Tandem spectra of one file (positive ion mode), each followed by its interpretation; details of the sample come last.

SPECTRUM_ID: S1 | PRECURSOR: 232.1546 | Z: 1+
Masse 85.0286 Int. 100 [C4H5O2+ loss of C7H17NO2];
Masse 232.1545 Int. 37 [C11H22NO4+ (precursor)];
Masse 173.0810 Int. 20 [C8H13O4+ loss of C3H9N];
Masse 60.0813 Int. 10 [C3H10N+ loss of C8H12O4];
Masse 126.0914 Int. 4 [C7H12NO+ loss of C4H10O3];
Masse 144.1019 Int. 2;
Masse 84.0810 Int. 2;
Masse 86.0319 Int. 1
Call: Fragments are those of a acylcarnitine. Mass fits CAR 4:0, C11H21NO4, as [M+H]+. Observed at 0.6 min.

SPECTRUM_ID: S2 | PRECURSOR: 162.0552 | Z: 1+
Masse 162.0551 Int. 100 [C9H8NO2+ (precursor)];
Masse 144.0445 Int. 22 [C9H6NO+ loss of H2O];
Masse 105.0336 Int. 12 [C7H5O+ loss of C2H3NO];
Masse 134.0601 Int. 11 [C8H8NO+ loss of CO];
Masse 55.0548 Int. 5;
Masse 101.0791 Int. 4;
Masse 101.0598 Int. 3;
Masse 72.0811 Int. 3;
Masse 118.0652 Int. 3 [C8H8N+ loss of CO2];
Masse 116.0496 Int. 3 [C8H6N+ loss of CH2O2]
Call: Composition C9H8NO2+; not identified further. Observed at 0.7 min.

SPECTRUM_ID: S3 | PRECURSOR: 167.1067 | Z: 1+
Masse 107.0856 Int. 100 [C8H11+ loss of C2H4O2];
Masse 121.1012 Int. 58 [C9H13+ loss of CH2O2];
Masse 93.0700 Int. 47 [C7H9+ loss of C3H6O2];
Masse 149.0963 Int. 46 [C10H13O+ loss of H2O];
Masse 79.0545 Int. 44 [C6H7+ loss of C4H8O2];
Masse 121.0648 Int. 35 [C8H9O+ loss of C2H6O];
Masse 138.0550 Int. 23;
Masse 167.1066 Int. 23 [C10H15O2+ (precursor)];
Masse 107.0492 Int. 20 [C7H7O+ loss of C3H8O];
Masse 67.0547 Int. 19 [C5H7+ loss of C5H8O2]
Call: Precursor ion composition C10H15O2+; no structure assigned. Observed at 0.4 min.

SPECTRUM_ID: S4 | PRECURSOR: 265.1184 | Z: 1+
Masse 130.0500 Int. 100 [C5H8NO3+ (*C(CCC(N)=O)C(=O)O)];
Masse 84.0446 Int. 21 [C4H6NO+ loss of C9H11NO3];
Masse 91.0543 Int. 17 [C7H7+ benzyl/tropylium];
Masse 136.0758 Int. 14 [C8H10NO+ (*NC(=O)Cc1ccccc1)];
Masse 129.0659 Int. 12 [C5H9N2O2+ loss of C8H8O2];
Masse 147.0765 Int. 11 [C5H11N2O3+ (*NC(CCC(N)=O)C(=O)O)];
Masse 151.0755 Int. 8;
Masse 83.0606 Int. 4 [C4H7N2+ loss of C9H10O4];
Masse 148.0604 Int. 4;
Masse 102.0550 Int. 3 [C4H8NO2+ loss of C9H9NO2]
Call: Level 2: Phenylacetylglutamine | C13H16N2O4 | [M+H]+ | NC(=O)CCC(NC(=O)Cc1ccccc1)C(=O)O Isomers are not excluded. Class: Organic acids and derivatives / Carboxylic acids and derivatives. Observed at 0.2 min.

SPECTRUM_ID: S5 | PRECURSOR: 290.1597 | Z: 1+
Masse 290.1595 Int. 100 [C13H24NO6+ (precursor)];
Masse 85.0286 Int. 98 [C4H5O2+];
Masse 129.0547 Int. 38 [C6H9O3+ loss of C7H15NO3];
Masse 231.0865 Int. 33 [C10H15O6+ loss of C3H9N];
Masse 60.0813 Int. 26 [C3H10N+];
Masse 111.0441 Int. 25 [C6H7O2+ loss of C7H17NO4];
Masse 101.0598 Int. 19 [C5H9O2+ loss of C8H15NO4];
Masse 213.0759 Int. 18 [C10H13O5+ loss of C3H11NO];
Masse 147.0653 Int. 8;
Masse 144.1021 Int. 7 [C7H14NO2+ loss of C6H10O4]
Call: C13H23NO6, seen as [M+H]+: CAR 6:1;O2. Compound class: acylcarnitine. Observed at 0.6 min.

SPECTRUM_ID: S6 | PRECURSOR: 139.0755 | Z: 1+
Masse 95.0492 Int. 100 [C6H7O+ loss of C2H4O];
Masse 93.0700 Int. 50 [C7H9+ loss of CH2O2];
Masse 111.0441 Int. 49 [C6H7O2+ loss of C2H4];
Masse 121.0285 Int. 44;
Masse 107.0492 Int. 29 [C7H7O+ loss of CH4O];
Masse 79.0545 Int. 28 [C6H7+ loss of C2H4O2];
Masse 139.0755 Int. 26 [C8H11O2+ (precursor)];
Masse 97.0649 Int. 26 [C6H9O+ loss of C2H2O];
Masse 67.0546 Int. 23 [C5H7+ loss of C3H4O2];
Masse 97.0285 Int. 21 [C5H5O2+ loss of C3H6]
Call: C8H11O2+; most likely C8H10O2 as [M+H]+. No structure assigned. Observed at 0.4 min.

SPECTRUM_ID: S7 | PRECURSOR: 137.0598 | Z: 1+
Masse 91.0543 Int. 100 [C7H7+ loss of CH2O2];
Masse 121.0649 Int. 95;
Masse 81.0701 Int. 30 [C6H9+ loss of C2O2];
Masse 109.0649 Int. 26 [C7H9O+ loss of CO];
Masse 118.0652 Int. 24;
Masse 93.0700 Int. 18 [C7H9+ loss of CO2];
Masse 121.0285 Int. 16 [C7H5O2+ loss of CH4];
Masse 92.0576 Int. 14;
Masse 110.0350 Int. 14;
Masse 119.0492 Int. 13 [C8H7O+ loss of H2O]
Call: Composition C8H9O2+; not identified further. May be an in-source fragment. Observed at 0.5 min.

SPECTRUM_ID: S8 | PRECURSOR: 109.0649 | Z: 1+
Masse 109.0650 Int. 100 [C7H9O+ (precursor)];
Masse 81.0701 Int. 26 [C6H9+ loss of CO];
Masse 107.0492 Int. 21;
Masse 94.0414 Int. 16 [C6H6O+•];
Masse 91.0544 Int. 14 [C7H7+ loss of H2O];
Masse 67.0546 Int. 13 [C5H7+ loss of C2H2O];
Masse 67.0295 Int. 11;
Masse 79.0545 Int. 11 [C6H7+ loss of CH2O];
Masse 81.0337 Int. 6 [C5H5O+ loss of C2H4];
Masse 80.0578 Int. 4
Call: Composition C7H9O+; not identified further. Observed at 0.4 min.

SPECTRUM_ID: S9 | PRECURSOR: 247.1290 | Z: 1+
Masse 86.0966 Int. 100 [C5H12N+ loss of C5H7NO5];
Masse 91.0543 Int. 77 [C7H7+ loss of C3H12N2O5];
Masse 201.1234 Int. 72 [C9H17N2O3+ loss of CH2O2];
Masse 84.0446 Int. 68 [C4H6NO+ loss of C6H13NO4];
Masse 72.0811 Int. 60 [C4H10N+ loss of C6H9NO5];
Masse 129.0659 Int. 57 [C5H9N2O2+ loss of C5H10O3];
Masse 118.0863 Int. 54 [C5H12NO2+ loss of C5H7NO3];
Masse 132.1020 Int. 43 [C6H14NO2+ loss of C4H5NO3];
Masse 70.0291 Int. 29 [C3H4NO+ loss of C7H15NO4];
Masse 247.1290 Int. 28 [C10H19N2O5+ (precursor)]
Call: C10H19N2O5+; most likely C10H18N2O5 as [M+H]+. No structure assigned. Observed at 0.6 min.
Structure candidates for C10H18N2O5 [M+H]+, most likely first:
  Asp-Ile, CCC(C)C(NC(=O)C(N)CC(=O)O)C(=O)O (0.07)
  beta-Asp-Ile, CCC(C)C(NC(=O)CC(N)C(=O)O)C(=O)O (0.03)
  beta-Aspartylleucine, CC(C)CC(NC(=O)CC(N)C(=O)O)C(=O)O (0.03)
  other (0.87)

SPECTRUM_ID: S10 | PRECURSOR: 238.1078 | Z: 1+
Masse 192.1021 Int. 100 [C11H14NO2+ loss of CH2O2];
Masse 146.0966 Int. 51 [C10H12N+ loss of C2H4O4];
Masse 136.0758 Int. 15 [C8H10NO+ loss of C4H6O3];
Masse 238.1084 Int. 14 [C12H16NO4+ (precursor)];
Masse 146.0602 Int. 12 [C9H8NO+ loss of C3H8O3];
Masse 192.0659 Int. 12 [C10H10NO3+ loss of C2H6O];
Masse 174.0551 Int. 11 [C10H8NO2+ loss of C2H8O2];
Masse 130.0500 Int. 9 [C5H8NO3+ loss of C7H8O];
Masse 94.0653 Int. 8 [C6H8N+ loss of C6H8O4];
Masse 109.0285 Int. 7 [C6H5O2+ loss of C6H11NO2]
Call: C12H16NO4+; most likely C12H15NO4 as [M+H]+. No structure assigned. Observed at 0.6 min.

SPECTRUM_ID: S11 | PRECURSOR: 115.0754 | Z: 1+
Masse 69.0703 Int. 100 [C5H9+ loss of CH2O2];
Masse 73.0287 Int. 39 [C3H5O2+ loss of C3H6];
Masse 73.0651 Int. 21 [C4H9O+ loss of C2H2O];
Masse 69.0339 Int. 18 [C4H5O+ loss of C2H6O];
Masse 97.0649 Int. 15 [C6H9O+ loss of H2O];
Masse 87.0442 Int. 15 [C4H7O2+ loss of C2H4];
Masse 115.0754 Int. 12 [C6H11O2+ (precursor)];
Masse 55.0548 Int. 12 [C4H7+ loss of C2H4O2];
Masse 55.0184 Int. 11 [C3H3O+ loss of C3H8O];
Masse 53.0392 Int. 9 [C4H5+ loss of C2H6O2]
Call: C6H11O2+; most likely C6H10O2 as [M+H]+. No structure assigned. Observed at 0.2 min.
Structure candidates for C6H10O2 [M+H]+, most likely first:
  4-Methyl-2-pentenoic acid, CC(C)C=CC(=O)O (0.05)
  2-Hexenoic acid, CCCC=CC(=O)O (0.04)
  5-Hexanolide, CC1CCCC(=O)O1 (0.04)
  other (0.87)

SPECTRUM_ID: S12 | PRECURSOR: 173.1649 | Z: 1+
Masse 86.0966 Int. 100 [C5H12N+ loss of C4H9NO];
Masse 173.1651 Int. 50 [C9H21N2O+ (precursor)];
Masse 156.1385 Int. 46 [C9H18NO+ loss of NH3];
Masse 100.0757 Int. 14 [C5H10NO+ loss of C4H11N];
Masse 114.0914 Int. 10 [C6H12NO+ loss of C3H9N];
Masse 85.0286 Int. 10;
Masse 71.0495 Int. 9 [C4H7O+ loss of C5H14N2];
Masse 137.0598 Int. 8;
Masse 103.1231 Int. 7 [C5H15N2+ loss of C4H6O];
Masse 109.0649 Int. 6
Call: C9H21N2O+; most likely C9H20N2O as [M+H]+. No structure assigned. Class: Carboximidic acids and derivatives. Observed at 0.6 min.

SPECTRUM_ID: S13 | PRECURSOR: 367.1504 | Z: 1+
Masse 230.0813 Int. 100 [C13H12NO3+ loss of C4H11NO4];
Masse 229.0973 Int. 62 [C13H13N2O2+ loss of C4H10O5];
Masse 144.0809 Int. 55 [C10H10N+];
Masse 247.1077 Int. 52 [C13H15N2O3+ loss of C4H8O4];
Masse 156.0810 Int. 43 [C11H10N+];
Masse 188.0707 Int. 43 [C11H10NO2+ loss of C6H13NO5];
Masse 202.0864 Int. 41 [C12H12NO2+ loss of C5H11NO5];
Masse 184.0758 Int. 33 [C12H10NO+ loss of C5H13NO6];
Masse 367.1503 Int. 29 [C17H23N2O7+ (precursor)];
Masse 170.0602 Int. 29 [C11H8NO+ loss of C6H15NO6]
Call: C17H23N2O7+ fits the precursor and fragments; [M+H]+ of C17H22N2O7. Structure not assigned. Observed at 0.6 min.

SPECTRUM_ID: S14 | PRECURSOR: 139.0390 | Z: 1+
Masse 95.0493 Int. 100 [C6H7O+ loss of CO2];
Masse 93.0700 Int. 50;
Masse 121.0285 Int. 46 [C7H5O2+ loss of H2O];
Masse 111.0442 Int. 45 [C6H7O2+ loss of CO];
Masse 139.0393 Int. 37 [C7H7O3+ (precursor)];
Masse 79.0545 Int. 26;
Masse 107.0493 Int. 26;
Masse 97.0649 Int. 23;
Masse 67.0546 Int. 23 [C5H7+ loss of C2O3];
Masse 69.0703 Int. 18
Call: Composition C7H7O3+; not identified further. Observed at 0.3 min.

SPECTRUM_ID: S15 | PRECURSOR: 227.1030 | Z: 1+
Masse 116.0707 Int. 100 [C5H10NO2+ loss of C5H5NO2];
Masse 84.0446 Int. 56 [C4H6NO+ (*C1CCC(=O)N1)];
Masse 70.0655 Int. 36 [C4H8N+ pyrrolinium (proline/pyrrolidine immonium)];
Masse 227.1032 Int. 29 [C10H15N2O4+ (precursor)];
Masse 181.0973 Int. 18 [C9H13N2O2+ loss of CH2O2];
Masse 209.0924 Int. 18 [C10H13N2O3+ loss of H2O];
Masse 151.0391 Int. 4;
Masse 163.0867 Int. 4;
Masse 191.0816 Int. 4;
Masse 117.0742 Int. 2
Call: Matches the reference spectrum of PyroGlu-Pro. Formula C10H14N2O4, ion [M+H]+, structure O=C1CCC(C(=O)N2CCCC2C(=O)O)N1. Compound class: Organic acids and derivatives > Carboxylic acids and derivatives. Observed at 0.6 min.

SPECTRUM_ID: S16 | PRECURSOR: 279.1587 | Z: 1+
Masse 165.0910 Int. 100 [C10H13O2+ loss of C6H10O2];
Masse 149.0234 Int. 72 [C8H5O3+ loss of C8H18O];
Masse 144.0656 Int. 55;
Masse 81.0700 Int. 29 [C6H9+ loss of C10H14O4];
Masse 95.0856 Int. 26 [C7H11+ loss of C9H12O4];
Masse 67.0547 Int. 21 [C5H7+];
Masse 91.0543 Int. 20 [C7H7+ loss of C9H16O4];
Masse 109.1013 Int. 18 [C8H13+ loss of C8H10O4];
Masse 84.0447 Int. 10;
Masse 109.0651 Int. 9 [C7H9O+ loss of C9H14O3]
Call: C16H23O4+; most likely C16H22O4 as [M+H]+. No structure assigned. Observed at 0.5 min.
Structure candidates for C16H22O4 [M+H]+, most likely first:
  alpha-Cehc, Cc1c(C)c2c(c(C)c1O)CCC(C)(CCC(=O)O)O2 (0.13)
  alpha-tocopheronolactone, Cc1c(C)c(O)c(CCC2(C)CCC(=O)O2)c(C)c1O (0.13)
  other (0.74)

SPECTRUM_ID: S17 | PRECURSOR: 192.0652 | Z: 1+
Masse 146.0603 Int. 100 [C9H8NO+ loss of CH2O2];
Masse 174.0551 Int. 32 [C10H8NO2+ loss of H2O];
Masse 94.0652 Int. 22 [C6H8N+ loss of C4H2O3];
Masse 150.0551 Int. 21 [C8H8NO2+ loss of C2H2O];
Masse 146.0963 Int. 18;
Masse 192.0655 Int. 15 [C10H10NO3+ (precursor)];
Masse 132.0444 Int. 14 [C8H6NO+ loss of C2H4O2];
Masse 99.0078 Int. 13 [C4H3O3+ loss of C6H7N];
Masse 104.0496 Int. 11 [C7H6N+ loss of C3H4O3];
Masse 137.0599 Int. 7 [C8H9O2+ loss of C2HNO]
Call: C10H10NO3+; most likely C10H9NO3 as [M+H]+. No structure assigned. Observed at 0.6 min.

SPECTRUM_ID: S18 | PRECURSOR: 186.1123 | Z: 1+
Masse 126.0915 Int. 100 [C7H12NO+ loss of C2H4O2];
Masse 83.0858 Int. 28 [C6H11+ loss of C3H5NO3];
Masse 125.1074 Int. 24;
Masse 143.1180 Int. 14;
Masse 127.0949 Int. 13;
Masse 100.0758 Int. 7 [C5H10NO+ loss of C4H6O2];
Masse 98.0602 Int. 7 [C5H8NO+ loss of C4H8O2];
Masse 107.0856 Int. 5 [C8H11+ loss of CH5NO3];
Masse 69.0703 Int. 5 [C5H9+ loss of C4H7NO3];
Masse 93.0700 Int. 5 [C7H9+ loss of C2H7NO3]
Call: Composition C9H16NO3+; not identified further. Observed at 0.5 min.

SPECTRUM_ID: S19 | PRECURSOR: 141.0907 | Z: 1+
Masse 95.0856 Int. 100 [C7H11+ loss of CH2O2];
Masse 95.0128 Int. 74;
Masse 81.0701 Int. 71 [C6H9+ loss of C2H4O2];
Masse 71.0495 Int. 51 [C4H7O+ loss of C4H6O];
Masse 67.0546 Int. 38 [C5H7+ loss of C3H6O2];
Masse 95.0492 Int. 32 [C6H7O+ loss of C2H6O];
Masse 97.0649 Int. 25 [C6H9O+ loss of C2H4O];
Masse 123.0806 Int. 23 [C8H11O+ loss of H2O];
Masse 109.0286 Int. 21;
Masse 81.0337 Int. 17 [C5H5O+ loss of C3H8O]
Call: Composition C8H13O2+; not identified further. Observed at 0.1 min.

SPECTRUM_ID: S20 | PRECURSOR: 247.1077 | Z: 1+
Masse 91.0543 Int. 100 [C7H7+ benzyl/tropylium];
Masse 129.0659 Int. 75 [C5H9N2O2+ (*NC1CCC(=O)NC1=O)];
Masse 84.0446 Int. 42 [C4H6NO+ loss of C9H9NO2];
Masse 136.0758 Int. 30 [C8H10NO+ (*NC(=O)Cc1ccccc1)];
Masse 130.0499 Int. 6;
Masse 102.0550 Int. 4;
Masse 83.0606 Int. 3 [C4H7N2+ loss of C9H8O3];
Masse 247.1077 Int. 3 [C13H15N2O3+ (precursor)];
Masse 101.0710 Int. 2 [C4H9N2O+ loss of C9H6O2];
Masse 92.0576 Int. 2
Call: [M+H]+ of Antineoplaston A10 (C13H14N2O3); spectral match. O=C1CCC(NC(=O)Cc2ccccc2)C(=O)N1 A positional isomer or stereoisomer could give the same spectrum. Belongs to Organic acids and derivatives / Carboxylic acids and derivatives. Observed at 0.4 min.

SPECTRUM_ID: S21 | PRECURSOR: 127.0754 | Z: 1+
Masse 81.0701 Int. 100 [C6H9+ loss of CH2O2];
Masse 99.0442 Int. 65 [C5H7O2+ loss of C2H4];
Masse 85.0650 Int. 62 [C5H9O+ loss of C2H2O];
Masse 81.0338 Int. 42 [C5H5O+ loss of C2H6O];
Masse 67.0547 Int. 28 [C5H7+ loss of C2H4O2];
Masse 71.0495 Int. 26 [C4H7O+ loss of C3H4O];
Masse 109.0650 Int. 23 [C7H9O+ loss of H2O];
Masse 79.0545 Int. 20 [C6H7+ loss of CH4O2];
Masse 109.0285 Int. 20;
Masse 57.0341 Int. 17 [C3H5O+ loss of C4H6O]
Call: Composition C7H11O2+; not identified further. Observed at 0.4 min.

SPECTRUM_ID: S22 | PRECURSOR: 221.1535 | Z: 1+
Masse 91.0543 Int. 100 [C7H7+ loss of C7H14O2];
Masse 161.1326 Int. 86 [C12H17+ loss of C2H4O2];
Masse 86.0602 Int. 75;
Masse 119.0857 Int. 74 [C9H11+ loss of C5H10O2];
Masse 221.1533 Int. 73 [C14H21O2+ (precursor)];
Masse 105.0700 Int. 54 [C8H9+ loss of C6H12O2];
Masse 90.0549 Int. 50;
Masse 102.0551 Int. 48;
Masse 95.0856 Int. 42 [C7H11+ loss of C7H10O2];
Masse 84.0445 Int. 37
Call: Composition C14H21O2+; not identified further. Observed at 0.5 min.

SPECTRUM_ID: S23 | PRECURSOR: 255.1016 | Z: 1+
Masse 209.0964 Int. 100 [C15H13O+ loss of CH2O2];
Masse 105.0336 Int. 65 [C7H5O+ benzoyl];
Masse 255.1017 Int. 15 [C16H15O3+ (precursor)];
Masse 177.0547 Int. 10 [C10H9O3+ (*C(=O)c1cccc(C(C)C(=O)O)c1)];
Masse 210.0996 Int. 7;
Masse 194.0728 Int. 5;
Masse 95.0492 Int. 3;
Masse 131.0492 Int. 2 [C9H7O+ loss of C7H8O2];
Masse 173.1329 Int. 2;
Masse 95.0857 Int. 2
Call: Ketoprofen, C16H14O3, [M+H]+, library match (level 2). SMILES CC(C(=O)O)c1cccc(C(=O)c2ccccc2)c1. Belongs to Benzenoids > Benzene and substituted derivatives. Observed at 0.4 min.

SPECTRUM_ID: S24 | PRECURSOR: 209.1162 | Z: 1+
Masse 149.0599 Int. 100 [C9H9O2+ loss of C3H8O];
Masse 135.0442 Int. 80 [C8H7O2+ loss of C4H10O];
Masse 105.0336 Int. 71 [C7H5O+ loss of C5H12O2];
Masse 134.0601 Int. 46;
Masse 131.0493 Int. 42 [C9H7O+ loss of C3H10O2];
Masse 191.1069 Int. 37 [C12H15O2+ loss of H2O];
Masse 163.1120 Int. 29 [C11H15O+ loss of CH2O2];
Masse 209.1156 Int. 29 [C12H17O3+ (precursor)];
Masse 145.1014 Int. 24 [C11H13+ loss of CH2O2 + H2O];
Masse 149.0962 Int. 23 [C10H13O+ loss of C2H4O2]
Call: Composition C12H17O3+; not identified further. Observed at 0.1 min.

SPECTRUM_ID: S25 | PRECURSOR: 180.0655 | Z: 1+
Masse 105.0335 Int. 100 [C7H5O+ loss of C2H5NO2];
Masse 106.0368 Int. 4;
Masse 114.0914 Int. 3;
Masse 95.0491 Int. 3;
Masse 115.0947 Int. 2;
Masse 149.0235 Int. 2;
Masse 137.0822 Int. 2;
Masse 135.0553 Int. 2;
Masse 138.0660 Int. 1
Call: Composition C9H10NO3+; not identified further. Class: Benzene and substituted derivatives. Observed at 0.6 min.

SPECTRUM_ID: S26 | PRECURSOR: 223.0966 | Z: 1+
Masse 163.0756 Int. 100 [C10H11O2+ loss of C2H4O2];
Masse 131.0493 Int. 94 [C9H7O+ loss of C3H8O3];
Masse 149.0236 Int. 38 [C8H5O3+ loss of C4H10O];
Masse 93.0700 Int. 36 [C7H9+ loss of C5H6O4];
Masse 91.0544 Int. 34 [C7H7+ loss of C5H8O4];
Masse 137.0600 Int. 33 [C8H9O2+ loss of C4H6O2];
Masse 177.0910 Int. 27 [C11H13O2+ loss of CH2O2];
Masse 107.0856 Int. 25 [C8H11+ loss of C4H4O4];
Masse 181.0862 Int. 25 [C10H13O3+ loss of C2H2O];
Masse 121.0648 Int. 25 [C8H9O+ loss of C4H6O3]
Call: C12H15O4+; most likely C12H14O4 as [M+H]+. No structure assigned. Observed at 0.3 min.
Structure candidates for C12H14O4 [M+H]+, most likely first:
  coniferyl acetate, COc1cc(C=CCOC(C)=O)ccc1O (0.11)
  other (0.89)

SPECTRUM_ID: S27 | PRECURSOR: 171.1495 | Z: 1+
Masse 55.0548 Int. 100 [C4H7+ loss of C5H12N2O];
Masse 97.1013 Int. 95 [C7H13+ loss of C2H6N2O];
Masse 97.0649 Int. 92 [C6H9O+ loss of C3H10N2];
Masse 83.0857 Int. 74 [C6H11+ loss of C3H8N2O];
Masse 171.1494 Int. 54 [C9H19N2O+ (precursor)];
Masse 69.0703 Int. 45 [C5H9+ loss of C4H10N2O];
Masse 89.0711 Int. 45 [C3H9N2O+ loss of C6H10];
Masse 55.0184 Int. 39 [C3H3O+ loss of C6H16N2];
Masse 79.0545 Int. 36 [C6H7+ loss of C3H12N2O];
Masse 72.0447 Int. 35 [C3H6NO+ loss of C6H13N]
Call: Composition C9H19N2O+; not identified further. Observed at 0.5 min.

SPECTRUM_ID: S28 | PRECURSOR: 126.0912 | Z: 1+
Masse 126.0914 Int. 100 [C7H12NO+ (precursor)];
Masse 81.0701 Int. 53 [C6H9+ loss of CH3NO];
Masse 85.0650 Int. 48 [C5H9O+ loss of C2H3N];
Masse 98.0601 Int. 29 [C5H8NO+ loss of C2H4];
Masse 84.9599 Int. 22;
Masse 79.0545 Int. 13 [C6H7+ loss of CH5NO];
Masse 69.0339 Int. 12 [C4H5O+ loss of C3H7N];
Masse 79.0181 Int. 11;
Masse 99.0441 Int. 10;
Masse 67.0546 Int. 8 [C5H7+ loss of C2H5NO]
Call: Composition C7H12NO+; not identified further. Observed at 0.5 min.

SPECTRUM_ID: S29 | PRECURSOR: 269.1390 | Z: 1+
Masse 209.1170 Int. 100 [C12H17O3+ loss of C2H4O2];
Masse 205.1226 Int. 47 [C13H17O2+ loss of CH2O2 + H2O];
Masse 81.0701 Int. 45 [C6H9+ loss of C8H12O5];
Masse 95.0857 Int. 44 [C7H11+ loss of C7H10O5];
Masse 233.1183 Int. 40 [C14H17O3+ loss of 2 H2O];
Masse 57.0704 Int. 39 [C4H9+];
Masse 83.0859 Int. 36 [C6H11+ loss of C8H10O5];
Masse 251.1269 Int. 34 [C14H19O4+ loss of H2O];
Masse 71.0857 Int. 34 [C5H11+ loss of C9H10O5];
Masse 121.1014 Int. 33 [C9H13+ loss of C5H8O5]
Call: Composition C14H21O5+; not identified further. Observed at 0.1 min.

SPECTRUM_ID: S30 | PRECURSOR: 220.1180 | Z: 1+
Masse 90.0551 Int. 100 [C3H8NO2+ loss of C6H10O3];
Masse 202.1074 Int. 31 [C9H16NO4+ loss of H2O];
Masse 220.1183 Int. 31 [C9H18NO5+ (precursor)];
Masse 175.0868 Int. 25;
Masse 184.0970 Int. 23 [C9H14NO3+ loss of 2 H2O];
Masse 116.0343 Int. 16 [C4H6NO3+ (*C(=O)NCCC(=O)O)];
Masse 124.0758 Int. 12 [C7H10NO+ loss of C2H8O4];
Masse 156.1022 Int. 11 [C8H14NO2+ loss of CH2O2 + H2O];
Masse 72.0447 Int. 9 [C3H6NO+ loss of C6H12O4];
Masse 158.0602 Int. 8
Call: [M+H]+ of pantothenic acid (C9H17NO5); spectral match. CC(C)(CO)C(O)C(=O)NCCC(=O)O. Observed at 0.5 min.

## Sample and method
Species: Homo sapiens
Instrument: Q Exactive
Sample: material: urine; method: C18 positive ESI, Q Exactive; extract: methanol; clinical group: healthy
Study: Amerindians UrbanizationGradient
Keywords: feces, urine, skin, urban
MassIVE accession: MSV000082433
